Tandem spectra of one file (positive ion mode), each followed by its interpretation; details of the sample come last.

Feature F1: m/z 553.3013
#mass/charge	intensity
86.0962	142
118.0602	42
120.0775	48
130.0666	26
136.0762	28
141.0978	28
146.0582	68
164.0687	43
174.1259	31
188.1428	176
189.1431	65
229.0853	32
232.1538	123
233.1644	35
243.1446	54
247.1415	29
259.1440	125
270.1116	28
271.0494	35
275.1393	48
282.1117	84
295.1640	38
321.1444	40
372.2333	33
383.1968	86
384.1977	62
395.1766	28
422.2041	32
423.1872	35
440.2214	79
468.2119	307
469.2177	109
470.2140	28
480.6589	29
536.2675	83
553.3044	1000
Composition C30H41N4O6+; not identified further. Estimated probability 0.93. Observed at 165 s.
Peak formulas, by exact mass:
- 86.0962 C5H12N+
- 118.0602 C3H8N3O2+
- 120.0775 C3H10N3O2+
- 136.0762 C8H10NO+
- 188.1428 C13H18N+
- 229.0853 C14H13O3+
- 232.1538 C11H22NO4+
- 233.1644 C14H21N2O+
- 243.1446 C10H19N4O3+
- 259.1440 C15H19N2O2+
- 270.1116 C16H16NO3+
- 275.1393 C15H19N2O3+
- 282.1117 C17H16NO3+
- 295.1640 C15H23N2O4+
- 321.1444 C16H21N2O5+
- 372.2333 C26H30NO+
- 422.2041 C24H28N3O4+
- 423.1872 C24H27N2O5+
- 440.2214 C29H30NO3+
- 468.2119 C25H30N3O6+ (C5H11N lost)
- 553.3044 C30H41N4O6+ precursor

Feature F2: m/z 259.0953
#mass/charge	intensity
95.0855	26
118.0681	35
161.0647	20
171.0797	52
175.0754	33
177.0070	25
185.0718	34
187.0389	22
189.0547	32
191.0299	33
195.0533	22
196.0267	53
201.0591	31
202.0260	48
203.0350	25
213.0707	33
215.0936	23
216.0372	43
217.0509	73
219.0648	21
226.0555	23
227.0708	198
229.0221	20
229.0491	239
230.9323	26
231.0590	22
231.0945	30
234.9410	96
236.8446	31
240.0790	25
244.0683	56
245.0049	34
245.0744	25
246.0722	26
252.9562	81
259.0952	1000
Composition C15H15O4+; not identified further. Estimated probability 0.96. Observed at 166 s.
Candidates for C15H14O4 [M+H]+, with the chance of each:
- Xanthoxyletin, COc1c2c(cc3oc(=O)ccc13)OC(C)(C)C=C2 0.07
- 5-Methoxyseselin, COc1cc2c(c3oc(=O)ccc13)C=CC(C)(C)O2 0.06
- 6-methoxy-8,8-dimethyl-2H,8H-pyrano[3,2-g]chromen-2-one, COC1=CC(C)(C)Oc2cc3oc(=O)ccc3cc21 0.04
- something else 0.83
Peak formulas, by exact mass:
- 95.0855 C7H11+
- 171.0797 C12H11O+ (C3H4O3 lost)
- 175.0754 C11H11O2+ (C4H4O2 lost)
- 187.0389 C11H7O3+ (C4H8O lost)
- 189.0547 C11H9O3+ (C4H6O lost)
- 203.0350 C11H7O4+ (C4H8 lost)
- 217.0509 C12H9O4+ (C3H6 lost)
- 219.0648 C12H11O4+ (C3H4 lost)
- 227.0708 C14H11O3+ (CH4O lost)
- 229.0491 C13H9O4+ (C2H6 lost)
- 259.0952 C15H15O4+ precursor

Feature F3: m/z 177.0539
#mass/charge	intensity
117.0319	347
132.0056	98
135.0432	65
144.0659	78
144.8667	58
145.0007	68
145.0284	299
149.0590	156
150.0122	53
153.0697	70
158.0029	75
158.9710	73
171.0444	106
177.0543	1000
Composition C10H9O3+; not identified further. May be an in-source fragment. Estimated probability 0.93. Observed at 168 s.
Peak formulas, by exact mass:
- 117.0319 C8H5O+ (C2H4O2 lost)
- 135.0432 C8H7O2+ (C2H2O lost)
- 145.0284 C9H5O2+ (CH4O lost)
- 149.0590 C9H9O2+ (CO lost)
- 177.0543 C10H9O3+ precursor

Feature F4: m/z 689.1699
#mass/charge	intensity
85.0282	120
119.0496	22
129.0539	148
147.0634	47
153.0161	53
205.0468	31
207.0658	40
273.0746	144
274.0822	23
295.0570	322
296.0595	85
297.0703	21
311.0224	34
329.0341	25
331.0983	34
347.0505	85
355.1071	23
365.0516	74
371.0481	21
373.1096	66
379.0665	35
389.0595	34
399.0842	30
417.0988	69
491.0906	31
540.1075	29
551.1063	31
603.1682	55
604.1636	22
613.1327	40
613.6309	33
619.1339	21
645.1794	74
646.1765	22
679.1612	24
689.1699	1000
C30H34NaO17+; most likely C30H34O17 as [M+Na]+. No structure assigned. Class: Flavonoids. Estimated probability 0.98. Observed at 184 s.
Candidates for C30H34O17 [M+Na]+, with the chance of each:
- 6''-O-Malonylnaringin, CC1OC(OC2C(Oc3cc(O)c4c(c3)OC(c3ccc(O)cc3)CC4=O)OC(COC(=O)CC(=O)O)C(O)C2O)C(O)C(O)C1O 0.44
- something else 0.56
Peak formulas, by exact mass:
- 85.0282 C4H5O2+
- 119.0496 C8H7O+
- 129.0539 C6H9O3+
- 153.0161 C5H6NaO4+
- 205.0468 C9H10NaO4+
- 207.0658 C11H11O4+
- 365.0516 C16H13O10+
- 379.0665 C17H15O10+
- 389.0595 C20H14NaO7+
- 399.0842 C22H16NaO6+
- 491.0906 C24H20NaO10+
- 551.1063 C24H23O15+
- 603.1682 C27H32NaO14+ (C3H2O3 lost)
- 613.1327 C24H30NaO17+ (C6H4 lost)
- 619.1339 C28H27O16+ (C2H7NaO lost)
- 645.1794 C29H34NaO15+ (CO2 lost)
- 689.1699 C30H34NaO17+ precursor

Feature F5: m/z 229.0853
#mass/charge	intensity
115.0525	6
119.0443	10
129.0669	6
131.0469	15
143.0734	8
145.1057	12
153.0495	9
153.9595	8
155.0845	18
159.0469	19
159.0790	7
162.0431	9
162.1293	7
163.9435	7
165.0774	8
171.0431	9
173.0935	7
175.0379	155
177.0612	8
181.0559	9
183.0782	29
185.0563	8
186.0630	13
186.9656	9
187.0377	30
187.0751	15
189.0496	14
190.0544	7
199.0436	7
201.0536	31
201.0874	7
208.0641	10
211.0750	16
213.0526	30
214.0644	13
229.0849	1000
C14H13O3+; most likely C14H12O3 as [M+H]+. No structure assigned. Estimated probability 0.92. Observed at 188 s.
Candidates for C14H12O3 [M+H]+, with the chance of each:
- Seselin, CC1(C)C=Cc2c(ccc3ccc(=O)oc23)O1 0.18
- Xanthyletin, CC1(C)C=Cc2cc3ccc(=O)oc3cc2O1 0.11
- something else 0.71
Peak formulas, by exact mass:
- 155.0845 C12H11+ (C2H2O3 lost)
- 159.0790 C11H11O+ (C3H2O2 lost)
- 171.0431 C11H7O2+ (C3H6O lost)
- 175.0379 C10H7O3+ (C4H6 lost)
- 187.0377 C11H7O3+ (C3H6 lost)
- 187.0751 C12H11O2+ (C2H2O lost)
- 201.0536 C12H9O3+ (C2H4 lost)
- 211.0750 C14H11O2+ (H2O lost)
- 213.0526 C13H9O3+ (CH4 lost)
- 229.0849 C14H13O3+ precursor

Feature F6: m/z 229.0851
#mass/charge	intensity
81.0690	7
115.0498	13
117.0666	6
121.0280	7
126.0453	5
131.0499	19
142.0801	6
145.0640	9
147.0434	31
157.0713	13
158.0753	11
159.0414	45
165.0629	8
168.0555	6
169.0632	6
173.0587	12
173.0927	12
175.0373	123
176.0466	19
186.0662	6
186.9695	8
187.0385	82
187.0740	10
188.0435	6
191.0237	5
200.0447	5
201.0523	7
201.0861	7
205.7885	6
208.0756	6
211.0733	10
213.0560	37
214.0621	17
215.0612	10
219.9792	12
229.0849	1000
C14H13O3+; most likely C14H12O3 as [M+H]+. No structure assigned. Estimated probability 0.95. Observed at 189 s.
Candidates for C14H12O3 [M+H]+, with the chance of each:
- Seselin, CC1(C)C=Cc2c(ccc3ccc(=O)oc23)O1 0.19
- Xanthyletin, CC1(C)C=Cc2cc3ccc(=O)oc3cc2O1 0.11
- something else 0.70
Peak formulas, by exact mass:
- 81.0690 C6H9+
- 121.0280 C7H5O2+
- 131.0499 C9H7O+ (C5H6O2 lost)
- 145.0640 C10H9O+ (C4H4O2 lost)
- 147.0434 C9H7O2+ (C5H6O lost)
- 169.0632 C12H9O+ (C2H4O2 lost)
- 173.0587 C11H9O2+ (C3H4O lost)
- 175.0373 C10H7O3+ (C4H6 lost)
- 187.0385 C11H7O3+ (C3H6 lost)
- 187.0740 C12H11O2+ (C2H2O lost)
- 211.0733 C14H11O2+ (H2O lost)
- 213.0560 C13H9O3+ (CH4 lost)
- 229.0849 C14H13O3+ precursor

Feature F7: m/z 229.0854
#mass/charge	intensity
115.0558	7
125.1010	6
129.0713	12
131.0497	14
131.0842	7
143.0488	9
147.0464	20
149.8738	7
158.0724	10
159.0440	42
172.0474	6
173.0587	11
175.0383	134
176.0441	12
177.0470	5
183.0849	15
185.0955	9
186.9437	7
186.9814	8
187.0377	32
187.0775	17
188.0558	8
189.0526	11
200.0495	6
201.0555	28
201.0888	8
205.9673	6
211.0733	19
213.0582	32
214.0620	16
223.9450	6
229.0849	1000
Composition C14H13O3+; not identified further. Estimated probability 1.00. Observed at 191 s.
Peak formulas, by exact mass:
- 131.0497 C9H7O+ (C5H6O2 lost)
- 131.0842 C10H11+ (C4H2O3 lost)
- 143.0488 C10H7O+ (C4H6O2 lost)
- 159.0440 C10H7O2+ (C4H6O lost)
- 173.0587 C11H9O2+ (C3H4O lost)
- 175.0383 C10H7O3+ (C4H6 lost)
- 185.0955 C13H13O+ (CO2 lost)
- 187.0377 C11H7O3+ (C3H6 lost)
- 201.0555 C12H9O3+ (C2H4 lost)
- 211.0733 C14H11O2+ (H2O lost)
- 229.0849 C14H13O3+ precursor

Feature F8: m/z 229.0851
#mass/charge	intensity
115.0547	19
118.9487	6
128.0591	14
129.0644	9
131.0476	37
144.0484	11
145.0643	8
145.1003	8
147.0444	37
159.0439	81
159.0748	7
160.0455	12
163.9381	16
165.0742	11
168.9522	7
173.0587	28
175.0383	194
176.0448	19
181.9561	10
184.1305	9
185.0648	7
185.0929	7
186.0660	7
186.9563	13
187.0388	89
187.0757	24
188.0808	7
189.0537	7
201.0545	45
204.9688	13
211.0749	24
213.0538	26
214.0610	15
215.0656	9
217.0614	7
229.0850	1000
Composition C14H13O3+; not identified further. Estimated probability 1.00. Observed at 192 s.
Peak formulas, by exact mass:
- 115.0547 C9H7+
- 131.0476 C9H7O+ (C5H6O2 lost)
- 145.1003 C11H13+ (C3O3 lost)
- 147.0444 C9H7O2+ (C5H6O lost)
- 159.0439 C10H7O2+ (C4H6O lost)
- 173.0587 C11H9O2+ (C3H4O lost)
- 175.0383 C10H7O3+ (C4H6 lost)
- 187.0388 C11H7O3+ (C3H6 lost)
- 187.0757 C12H11O2+ (C2H2O lost)
- 201.0545 C12H9O3+ (C2H4 lost)
- 211.0749 C14H11O2+ (H2O lost)
- 213.0538 C13H9O3+ (CH4 lost)
- 229.0850 C14H13O3+ precursor

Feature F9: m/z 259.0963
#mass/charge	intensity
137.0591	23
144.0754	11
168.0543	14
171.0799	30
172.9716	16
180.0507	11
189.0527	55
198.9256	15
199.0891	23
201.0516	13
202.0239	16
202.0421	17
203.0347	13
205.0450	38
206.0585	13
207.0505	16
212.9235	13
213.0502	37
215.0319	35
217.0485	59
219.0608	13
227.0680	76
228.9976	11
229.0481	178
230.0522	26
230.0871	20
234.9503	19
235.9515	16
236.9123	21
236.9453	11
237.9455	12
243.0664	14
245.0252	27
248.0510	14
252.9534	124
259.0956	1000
Composition C15H15O4+; not identified further. Estimated probability 1.00. Observed at 200 s.
Candidates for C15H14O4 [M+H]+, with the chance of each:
- Xanthoxyletin, COc1c2c(cc3oc(=O)ccc13)OC(C)(C)C=C2 0.10
- something else 0.90
Peak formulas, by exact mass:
- 137.0591 C8H9O2+
- 171.0799 C12H11O+ (C3H4O3 lost)
- 189.0527 C11H9O3+ (C4H6O lost)
- 203.0347 C11H7O4+ (C4H8 lost)
- 215.0319 C12H7O4+ (C3H8 lost)
- 217.0485 C12H9O4+ (C3H6 lost)
- 227.0680 C14H11O3+ (CH4O lost)
- 229.0481 C13H9O4+ (C2H6 lost)
- 243.0664 C14H11O4+ (CH4 lost)
- 259.0956 C15H15O4+ precursor

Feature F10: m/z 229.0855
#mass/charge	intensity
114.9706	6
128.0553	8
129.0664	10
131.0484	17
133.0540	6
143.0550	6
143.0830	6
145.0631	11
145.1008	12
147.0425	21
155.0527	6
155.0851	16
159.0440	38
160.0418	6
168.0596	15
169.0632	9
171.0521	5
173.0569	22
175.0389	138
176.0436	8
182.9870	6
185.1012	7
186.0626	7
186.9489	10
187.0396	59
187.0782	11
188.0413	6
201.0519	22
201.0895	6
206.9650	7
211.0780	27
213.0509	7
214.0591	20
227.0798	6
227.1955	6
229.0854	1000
C14H13O3+; most likely C14H12O3 as [M+H]+. No structure assigned. Estimated probability 0.94. Observed at 223 s.
Candidates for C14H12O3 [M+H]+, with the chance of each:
- Seselin, CC1(C)C=Cc2c(ccc3ccc(=O)oc23)O1 0.19
- Xanthyletin, CC1(C)C=Cc2cc3ccc(=O)oc3cc2O1 0.11
- something else 0.70
Peak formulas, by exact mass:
- 131.0484 C9H7O+ (C5H6O2 lost)
- 145.1008 C11H13+ (C3O3 lost)
- 147.0425 C9H7O2+ (C5H6O lost)
- 155.0851 C12H11+ (C2H2O3 lost)
- 159.0440 C10H7O2+ (C4H6O lost)
- 169.0632 C12H9O+ (C2H4O2 lost)
- 175.0389 C10H7O3+ (C4H6 lost)
- 187.0396 C11H7O3+ (C3H6 lost)
- 201.0895 C13H13O2+ (CO lost)
- 229.0854 C14H13O3+ precursor

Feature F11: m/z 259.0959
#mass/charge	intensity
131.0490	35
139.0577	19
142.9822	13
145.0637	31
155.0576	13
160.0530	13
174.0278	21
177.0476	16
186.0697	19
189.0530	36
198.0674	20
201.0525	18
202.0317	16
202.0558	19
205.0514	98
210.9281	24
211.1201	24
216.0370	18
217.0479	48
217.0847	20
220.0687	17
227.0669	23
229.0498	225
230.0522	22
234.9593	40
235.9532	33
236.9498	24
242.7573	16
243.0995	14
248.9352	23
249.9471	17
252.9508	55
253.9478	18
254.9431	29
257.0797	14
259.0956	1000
Composition C15H15O4+; not identified further. Estimated probability 0.97. Observed at 233 s.
Candidates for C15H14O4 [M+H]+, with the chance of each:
- 5-Methoxyseselin, COc1cc2c(c3oc(=O)ccc13)C=CC(C)(C)O2 0.10
- 4-methoxy-8,8-dimethylpyrano[2,3-f]chromen-2-one, COc1cc(=O)oc2c3c(ccc12)OC(C)(C)C=C3 0.08
- Alloxanthoxyletin, COc1cc2oc(=O)ccc2c2c1C=CC(C)(C)O2 0.04
- something else 0.78
Peak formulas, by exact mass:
- 131.0490 C9H7O+
- 145.0637 C10H9O+
- 189.0530 C11H9O3+ (C4H6O lost)
- 201.0525 C12H9O3+ (C3H6O lost)
- 217.0479 C12H9O4+ (C3H6 lost)
- 217.0847 C13H13O3+ (C2H2O lost)
- 229.0498 C13H9O4+ (C2H6 lost)
- 259.0956 C15H15O4+ precursor

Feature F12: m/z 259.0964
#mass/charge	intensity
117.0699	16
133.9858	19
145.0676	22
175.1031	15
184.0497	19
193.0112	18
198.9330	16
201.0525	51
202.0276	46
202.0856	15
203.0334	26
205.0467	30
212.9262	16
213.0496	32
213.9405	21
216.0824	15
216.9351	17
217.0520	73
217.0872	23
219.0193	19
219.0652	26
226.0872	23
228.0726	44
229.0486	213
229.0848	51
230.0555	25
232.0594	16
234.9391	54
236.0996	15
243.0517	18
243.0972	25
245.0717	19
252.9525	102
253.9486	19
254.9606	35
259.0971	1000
Composition C15H15O4+; not identified further. Estimated probability 0.97. Observed at 234 s.
Candidates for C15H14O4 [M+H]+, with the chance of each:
- Xanthoxyletin, COc1c2c(cc3oc(=O)ccc13)OC(C)(C)C=C2 0.09
- 4-methoxy-8,8-dimethylpyrano[2,3-f]chromen-2-one, COc1cc(=O)oc2c3c(ccc12)OC(C)(C)C=C3 0.09
- something else 0.82
Peak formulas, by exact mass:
- 117.0699 C9H9+
- 201.0525 C12H9O3+ (C3H6O lost)
- 203.0334 C11H7O4+ (C4H8 lost)
- 217.0872 C13H13O3+ (C2H2O lost)
- 219.0652 C12H11O4+ (C3H4 lost)
- 229.0486 C13H9O4+ (C2H6 lost)
- 229.0848 C14H13O3+ (CH2O lost)
- 259.0971 C15H15O4+ precursor

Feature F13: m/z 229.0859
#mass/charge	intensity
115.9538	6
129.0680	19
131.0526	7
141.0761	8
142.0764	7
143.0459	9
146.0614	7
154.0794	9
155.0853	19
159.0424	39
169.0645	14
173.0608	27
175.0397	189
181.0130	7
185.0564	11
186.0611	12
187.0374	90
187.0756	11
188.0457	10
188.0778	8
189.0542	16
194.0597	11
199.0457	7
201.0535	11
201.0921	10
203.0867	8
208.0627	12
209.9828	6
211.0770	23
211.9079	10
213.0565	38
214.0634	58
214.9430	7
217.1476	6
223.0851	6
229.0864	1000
Composition C14H13O3+; not identified further. Estimated probability 1.00. Observed at 236 s.
Peak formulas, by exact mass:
- 155.0853 C12H11+ (C2H2O3 lost)
- 159.0424 C10H7O2+ (C4H6O lost)
- 169.0645 C12H9O+ (C2H4O2 lost)
- 173.0608 C11H9O2+ (C3H4O lost)
- 175.0397 C10H7O3+ (C4H6 lost)
- 187.0374 C11H7O3+ (C3H6 lost)
- 187.0756 C12H11O2+ (C2H2O lost)
- 189.0542 C11H9O3+ (C3H4 lost)
- 201.0535 C12H9O3+ (C2H4 lost)
- 201.0921 C13H13O2+ (CO lost)
- 229.0864 C14H13O3+ precursor

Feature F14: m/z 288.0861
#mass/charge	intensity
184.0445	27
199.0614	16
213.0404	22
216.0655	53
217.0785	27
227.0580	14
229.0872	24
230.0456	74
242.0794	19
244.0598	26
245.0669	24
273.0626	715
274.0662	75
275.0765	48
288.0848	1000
C15H14NO5+; most likely C15H13NO5 as [M+H]+. No structure assigned. Estimated probability 0.96. Observed at 252 s.
Peak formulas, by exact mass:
- 216.0655 C12H10NO3+ (C3H4O2 lost)
- 230.0456 C12H8NO4+ (C3H6O lost)
- 288.0848 C15H14NO5+ precursor

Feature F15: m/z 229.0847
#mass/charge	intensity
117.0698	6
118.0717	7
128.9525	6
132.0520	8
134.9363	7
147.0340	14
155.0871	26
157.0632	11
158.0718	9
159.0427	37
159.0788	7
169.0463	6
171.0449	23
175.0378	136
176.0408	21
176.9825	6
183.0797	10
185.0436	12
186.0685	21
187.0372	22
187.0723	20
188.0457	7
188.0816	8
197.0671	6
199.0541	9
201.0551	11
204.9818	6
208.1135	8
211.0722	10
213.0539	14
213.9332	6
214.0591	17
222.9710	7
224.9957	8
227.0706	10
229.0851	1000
Composition C14H13O3+; not identified further. Estimated probability 0.96. Observed at 258 s.
Candidates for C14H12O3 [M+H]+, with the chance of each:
- angenomalin, C=C(C)C1Cc2c(ccc3ccc(=O)oc23)O1 0.15
- 2-prop-1-en-2-yl-2,3-dihydrofuro[2,3-g]chromen-6-one, C=C(C)C1Cc2cc3oc(=O)ccc3cc2O1 0.03
- something else 0.82
Peak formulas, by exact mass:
- 117.0698 C9H9+
- 157.0632 C11H9O+ (C3H4O2 lost)
- 159.0427 C10H7O2+ (C4H6O lost)
- 159.0788 C11H11O+ (C3H2O2 lost)
- 171.0449 C11H7O2+ (C3H6O lost)
- 175.0378 C10H7O3+ (C4H6 lost)
- 183.0797 C13H11O+ (CH2O2 lost)
- 187.0372 C11H7O3+ (C3H6 lost)
- 201.0551 C12H9O3+ (C2H4 lost)
- 213.0539 C13H9O3+ (CH4 lost)
- 229.0851 C14H13O3+ precursor

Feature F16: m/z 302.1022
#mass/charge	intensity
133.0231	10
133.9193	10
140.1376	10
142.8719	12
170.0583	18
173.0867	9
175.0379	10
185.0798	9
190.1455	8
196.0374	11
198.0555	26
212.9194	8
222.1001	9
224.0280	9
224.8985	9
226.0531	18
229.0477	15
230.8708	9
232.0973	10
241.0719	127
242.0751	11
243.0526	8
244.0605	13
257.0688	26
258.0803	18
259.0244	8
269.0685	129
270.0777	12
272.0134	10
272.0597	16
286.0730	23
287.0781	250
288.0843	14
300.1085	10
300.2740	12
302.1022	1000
C16H16NO5+; most likely C16H15NO5 as [M+H]+. No structure assigned. Estimated probability 0.96. Observed at 261 s.
Candidates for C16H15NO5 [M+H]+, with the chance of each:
- Citpressine I, COc1cc(O)c2c(=O)c3ccc(O)c(OC)c3n(C)c2c1 0.15
- grandisine I, COc1cc(O)c2c(=O)c3ccc(OC)c(O)c3n(C)c2c1 0.05
- something else 0.80
Peak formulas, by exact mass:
- 170.0583 C11H8NO+
- 198.0555 C12H8NO2+
- 229.0477 C13H9O4+ (C3H7NO lost)
- 244.0605 C13H10NO4+ (C3H6O lost)
- 270.0777 C15H12NO4+ (CH4O lost)
- 286.0730 C15H12NO5+ (CH4 lost)
- 302.1022 C16H16NO5+ precursor

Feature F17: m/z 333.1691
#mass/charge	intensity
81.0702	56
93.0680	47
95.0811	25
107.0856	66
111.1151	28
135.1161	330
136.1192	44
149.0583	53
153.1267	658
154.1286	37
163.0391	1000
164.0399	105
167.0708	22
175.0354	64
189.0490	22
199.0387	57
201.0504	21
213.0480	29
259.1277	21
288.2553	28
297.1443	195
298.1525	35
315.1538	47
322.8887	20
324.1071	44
Composition C19H25O5+; not identified further. Another ion of the same compound would help confirm this. Estimated probability 0.95. Observed at 264 s.
Peak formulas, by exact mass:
- 81.0702 C6H9+
- 107.0856 C8H11+
- 135.1161 C10H15+
- 149.0583 C9H9O2+
- 153.1267 C10H17O+
- 163.0391 C9H7O3+

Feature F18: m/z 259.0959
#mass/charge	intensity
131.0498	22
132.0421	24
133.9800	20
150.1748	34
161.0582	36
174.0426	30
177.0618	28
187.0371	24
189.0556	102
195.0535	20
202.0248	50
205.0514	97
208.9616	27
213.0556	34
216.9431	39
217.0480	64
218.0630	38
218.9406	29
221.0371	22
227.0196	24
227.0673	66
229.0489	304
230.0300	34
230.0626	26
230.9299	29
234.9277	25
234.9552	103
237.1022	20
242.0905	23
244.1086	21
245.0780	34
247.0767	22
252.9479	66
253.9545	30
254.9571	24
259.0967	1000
Composition C15H15O4+; not identified further. Estimated probability 0.95. Observed at 265 s.
Candidates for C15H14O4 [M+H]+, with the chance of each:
- 5-Methoxyseselin, COc1cc2c(c3oc(=O)ccc13)C=CC(C)(C)O2 0.05
- 3,7-dihydroxy-2,6-bis[(E)-prop-1-enyl]chromen-4-one, CC=Cc1cc2c(=O)c(O)c(C=CC)oc2cc1O 0.05
- something else 0.90
Peak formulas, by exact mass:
- 131.0498 C9H7O+
- 161.0582 C10H9O2+ (C5H6O2 lost)
- 187.0371 C11H7O3+ (C4H8O lost)
- 189.0556 C11H9O3+ (C4H6O lost)
- 213.0556 C13H9O3+ (C2H6O lost)
- 217.0480 C12H9O4+ (C3H6 lost)
- 229.0489 C13H9O4+ (C2H6 lost)
- 259.0967 C15H15O4+ precursor

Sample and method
Organism: Citrus sinensis
Instrument: maXis 4G
Preparation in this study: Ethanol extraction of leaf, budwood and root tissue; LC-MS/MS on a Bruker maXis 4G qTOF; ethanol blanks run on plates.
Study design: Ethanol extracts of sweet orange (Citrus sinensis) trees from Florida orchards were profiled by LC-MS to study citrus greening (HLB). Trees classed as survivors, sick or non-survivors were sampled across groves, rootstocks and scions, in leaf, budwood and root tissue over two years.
Sample: genotype: rootstock 897 (Cleo x Flying Dragon Trifoliate); extract: ethanol; setting: orchard grove; strain: Ruby Red scion; health: Sick; material: Budwood; disease rating: 4.5
Dataset: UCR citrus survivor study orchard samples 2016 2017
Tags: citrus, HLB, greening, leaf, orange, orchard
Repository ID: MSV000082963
